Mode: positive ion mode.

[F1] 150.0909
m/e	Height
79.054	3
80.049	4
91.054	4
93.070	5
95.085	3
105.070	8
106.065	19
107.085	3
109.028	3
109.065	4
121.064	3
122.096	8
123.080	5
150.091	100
Composition C9H12NO+; not identified further. Confidence 0.99. Retention 190 s.

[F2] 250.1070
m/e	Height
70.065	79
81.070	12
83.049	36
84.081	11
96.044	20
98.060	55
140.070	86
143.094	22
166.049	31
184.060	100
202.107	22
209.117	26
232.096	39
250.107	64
Ion C13H16NO4+, likely [M+H]+ of C13H15NO4; structure open. Confidence 0.78. Retention 208 s.

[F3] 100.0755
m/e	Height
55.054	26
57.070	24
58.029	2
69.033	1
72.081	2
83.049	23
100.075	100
Composition C5H10NO+; not identified further. Confidence 1.00. Retention 217 s.

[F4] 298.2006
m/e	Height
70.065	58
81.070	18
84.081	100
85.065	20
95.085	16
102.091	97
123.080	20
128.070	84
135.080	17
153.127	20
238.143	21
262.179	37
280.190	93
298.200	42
Composition C16H28NO4+; not identified further. Confidence 1.00. Retention 199 s.

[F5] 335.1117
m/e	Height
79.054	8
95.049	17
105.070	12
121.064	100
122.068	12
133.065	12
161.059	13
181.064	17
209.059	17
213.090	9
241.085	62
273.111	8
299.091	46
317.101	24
Best ion formula, uncertain: C17H19O7+. Confidence 0.81. Retention 196 s.

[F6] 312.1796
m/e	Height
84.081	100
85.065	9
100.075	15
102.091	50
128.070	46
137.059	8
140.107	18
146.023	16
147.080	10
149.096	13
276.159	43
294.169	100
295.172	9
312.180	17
Composition C16H26NO5+; not identified further. Confidence 1.00. Retention 204 s.

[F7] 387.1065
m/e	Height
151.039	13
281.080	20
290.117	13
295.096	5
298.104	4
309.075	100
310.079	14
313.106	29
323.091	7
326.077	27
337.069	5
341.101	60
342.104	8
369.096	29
Ion C20H19O8+, likely [M+H]+ of C20H18O8; structure open. Confidence 0.97. Retention 208 s.

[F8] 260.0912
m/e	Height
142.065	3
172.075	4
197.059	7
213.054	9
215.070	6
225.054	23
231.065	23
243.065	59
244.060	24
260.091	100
Composition C14H14NO4+; not identified further. Confidence 1.00. Retention 199 s.

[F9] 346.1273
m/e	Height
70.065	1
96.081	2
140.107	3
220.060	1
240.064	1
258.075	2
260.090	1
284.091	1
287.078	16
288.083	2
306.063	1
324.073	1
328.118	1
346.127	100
Best ion formula, uncertain: C18H20NO6+. Confidence 0.71. Retention 192 s.

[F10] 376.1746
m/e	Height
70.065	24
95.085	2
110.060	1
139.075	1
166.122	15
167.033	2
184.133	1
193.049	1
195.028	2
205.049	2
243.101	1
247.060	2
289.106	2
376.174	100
Composition C20H26NO6+; not identified further. Confidence 0.97. Retention 207 s.

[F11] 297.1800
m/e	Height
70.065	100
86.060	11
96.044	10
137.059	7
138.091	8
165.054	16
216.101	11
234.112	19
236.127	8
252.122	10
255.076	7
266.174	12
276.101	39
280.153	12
Ion C15H25N2O4+, likely [M+NH4]+ of C15H21NO4; structure open. Confidence 0.95. Retention 189 s.

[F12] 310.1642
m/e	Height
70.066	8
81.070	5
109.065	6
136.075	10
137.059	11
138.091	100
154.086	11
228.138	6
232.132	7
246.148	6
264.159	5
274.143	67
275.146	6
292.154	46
Composition C16H24NO5+; not identified further. Confidence 1.00. Retention 193 s.

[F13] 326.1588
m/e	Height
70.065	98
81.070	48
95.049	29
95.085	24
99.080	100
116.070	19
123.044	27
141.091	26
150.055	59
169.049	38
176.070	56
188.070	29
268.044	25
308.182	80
Composition C16H24NO6+; not identified further. Confidence 0.99. Retention 206 s.

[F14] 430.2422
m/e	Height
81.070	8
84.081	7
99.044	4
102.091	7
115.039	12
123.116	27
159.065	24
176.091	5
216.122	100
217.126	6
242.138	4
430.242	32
Composition C21H36NO8+; not identified further. Confidence 0.99. Retention 203 s.

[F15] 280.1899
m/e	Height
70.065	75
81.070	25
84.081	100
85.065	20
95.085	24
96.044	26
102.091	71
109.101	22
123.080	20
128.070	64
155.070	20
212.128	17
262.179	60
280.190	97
Composition C16H26NO3+; not identified further. Confidence 1.00. Retention 204 s.

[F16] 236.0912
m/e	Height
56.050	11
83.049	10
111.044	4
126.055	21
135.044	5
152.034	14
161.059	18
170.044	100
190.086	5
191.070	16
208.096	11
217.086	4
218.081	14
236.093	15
Ion C12H14NO4+, likely [M+H]+ of C12H13NO4; structure open. Confidence 0.82. Retention 201 s.

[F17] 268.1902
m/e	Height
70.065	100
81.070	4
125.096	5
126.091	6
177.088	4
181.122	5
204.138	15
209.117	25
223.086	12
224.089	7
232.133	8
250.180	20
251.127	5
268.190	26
Composition C15H26NO3+; not identified further. Confidence 1.00. Retention 204 s.

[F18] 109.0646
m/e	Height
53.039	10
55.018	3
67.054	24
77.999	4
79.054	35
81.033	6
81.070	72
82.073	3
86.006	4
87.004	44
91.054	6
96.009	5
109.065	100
Composition C7H9O+; not identified further. Confidence 1.00. Retention 195 s.

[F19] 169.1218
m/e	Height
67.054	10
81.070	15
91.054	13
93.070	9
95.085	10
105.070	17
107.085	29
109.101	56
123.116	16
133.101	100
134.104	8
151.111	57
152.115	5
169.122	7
Composition C10H17O2+; not identified further. Confidence 1.00. Retention 219 s.

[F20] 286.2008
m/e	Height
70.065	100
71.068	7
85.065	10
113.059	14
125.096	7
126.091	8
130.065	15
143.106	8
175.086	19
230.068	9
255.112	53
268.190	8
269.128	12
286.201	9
Composition C15H28NO4+; not identified further. Confidence 0.99. Retention 207 s.

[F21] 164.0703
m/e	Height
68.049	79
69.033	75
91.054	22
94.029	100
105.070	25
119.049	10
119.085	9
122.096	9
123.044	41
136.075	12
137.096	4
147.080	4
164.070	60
Composition C9H10NO2+; not identified further. Confidence 0.98. Retention 208 s.

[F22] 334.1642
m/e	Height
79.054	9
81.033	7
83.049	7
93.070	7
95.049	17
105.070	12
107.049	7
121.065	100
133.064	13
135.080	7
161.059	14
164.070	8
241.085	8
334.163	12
Composition C18H24NO5+; not identified further. Confidence 1.00. Retention 197 s.

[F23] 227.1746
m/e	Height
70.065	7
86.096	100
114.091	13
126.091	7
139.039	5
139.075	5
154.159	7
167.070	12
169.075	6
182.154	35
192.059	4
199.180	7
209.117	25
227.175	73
Composition C12H23N2O2+; not identified further. Confidence 0.98. Retention 219 s.
Ranked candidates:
Leucylleucine, CC(C)CC(N)C(=O)NC(CC(C)C)C(=O)O as [M+H-H2O]+ 0.26
Cyclo-(Leu-Ile), CCC(C)C1N=C(O)C(CC(C)C)N=C1O as [M+H]+ 0.12
Cyclo(L-leucyl-leucyl), CC(C)CC1NC(=O)C(CC(C)C)NC1=O as [M+H]+ 0.04
none of these 0.58

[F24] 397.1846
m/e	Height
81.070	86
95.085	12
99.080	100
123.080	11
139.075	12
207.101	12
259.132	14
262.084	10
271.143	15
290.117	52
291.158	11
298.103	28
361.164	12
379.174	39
Ion C20H29O8+, likely [M+H]+ of C20H28O8; structure open. Confidence 0.96. Retention 209 s.

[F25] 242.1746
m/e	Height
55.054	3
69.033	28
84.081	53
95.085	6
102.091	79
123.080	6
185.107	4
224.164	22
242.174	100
Ion C13H24NO3+, likely [M+H]+ of C13H23NO3; structure open. Class: Pyrrolidines. Confidence 0.97. Retention 205 s.

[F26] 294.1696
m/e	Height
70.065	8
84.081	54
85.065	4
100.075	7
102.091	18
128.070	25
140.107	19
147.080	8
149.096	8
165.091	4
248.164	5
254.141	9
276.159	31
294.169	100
Composition C16H24NO4+; not identified further. Confidence 1.00. Retention 207 s.

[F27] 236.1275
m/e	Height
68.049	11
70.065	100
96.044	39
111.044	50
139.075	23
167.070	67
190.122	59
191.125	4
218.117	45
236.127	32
Composition C13H18NO3+; not identified further. Confidence 0.99. Retention 191 s.

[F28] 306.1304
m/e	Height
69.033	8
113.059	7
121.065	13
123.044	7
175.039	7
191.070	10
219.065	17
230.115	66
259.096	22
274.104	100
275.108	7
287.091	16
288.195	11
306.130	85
Ion C14H21NNaO5+, likely [M+Na]+ of C14H21NO5; structure open. Confidence 0.97. Retention 199 s.
Ranked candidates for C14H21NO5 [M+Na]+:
COC(CC(O)=C1C(=O)NC(=C(C)C)C1=O)CC(C)O (in silico) 0.19
Lecanicilliumin E, COC1CC(C2(O)C(=O)NC(=C(C)C)C2=O)CC(C)O1 0.04
none of these 0.77

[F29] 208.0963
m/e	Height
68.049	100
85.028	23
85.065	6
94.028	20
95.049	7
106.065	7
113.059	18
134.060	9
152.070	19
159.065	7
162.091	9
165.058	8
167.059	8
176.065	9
Composition C11H14NO3+; not identified further. Confidence 0.98. Retention 192 s.

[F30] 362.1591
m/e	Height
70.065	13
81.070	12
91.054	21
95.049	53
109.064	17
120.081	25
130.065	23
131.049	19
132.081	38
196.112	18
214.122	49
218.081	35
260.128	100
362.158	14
Composition C19H24NO6+; not identified further. Confidence 0.96. Retention 198 s.

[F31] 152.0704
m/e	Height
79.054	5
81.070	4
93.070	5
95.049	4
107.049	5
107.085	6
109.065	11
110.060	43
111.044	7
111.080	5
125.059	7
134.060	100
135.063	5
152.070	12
Ion C8H10NO2+, likely [M+H]+ of C8H9NO2; structure open. Confidence 0.89. Retention 201 s.
Ranked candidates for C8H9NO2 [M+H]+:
Acetaminophen, CC(=O)Nc1ccc(O)cc1 0.27
2-Acetamidophenol, CC(=O)Nc1ccccc1O 0.06
none of these 0.67

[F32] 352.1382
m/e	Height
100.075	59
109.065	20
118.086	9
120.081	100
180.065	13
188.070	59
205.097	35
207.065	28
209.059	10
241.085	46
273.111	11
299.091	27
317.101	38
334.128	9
Composition C17H22NO7+; not identified further. Confidence 0.97. Retention 198 s.

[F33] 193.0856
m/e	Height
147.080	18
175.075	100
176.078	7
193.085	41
Ion C11H13O3+, likely [M+H]+ of C11H12O3; structure open. Confidence 0.99. Retention 219 s.
Ranked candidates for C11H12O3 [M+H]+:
5-Methylmellein, Cc1ccc(O)c2c1CC(C)OC2=O 0.13
8-methoxy-3-methyl-3,4-dihydro-1H-2-benzopyran-1-one, COc1cccc2c1C(=O)OC(C)C2 0.13
8-hydroxy-3,7-dimethyl-3,4-dihydroisochromen-1-one, Cc1ccc2c(c1O)C(=O)OC(C)C2 0.05
8-hydroxy-3,6-dimethyl-3,4-dihydroisochromen-1-one, Cc1cc(O)c2c(c1)CC(C)OC2=O 0.05
none of these 0.64

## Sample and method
Species named by the depositors: Alternaria
MS platform: Q Exactive
Study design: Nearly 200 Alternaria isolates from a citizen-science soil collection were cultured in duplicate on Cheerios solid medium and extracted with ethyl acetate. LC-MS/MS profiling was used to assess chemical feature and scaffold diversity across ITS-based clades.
Time: 3 weeks
Material: fungal culture extract
Method: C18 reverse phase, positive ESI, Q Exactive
Extract: ethyl acetate
Study: Chemical and Genetic Fungal Diversity
Repository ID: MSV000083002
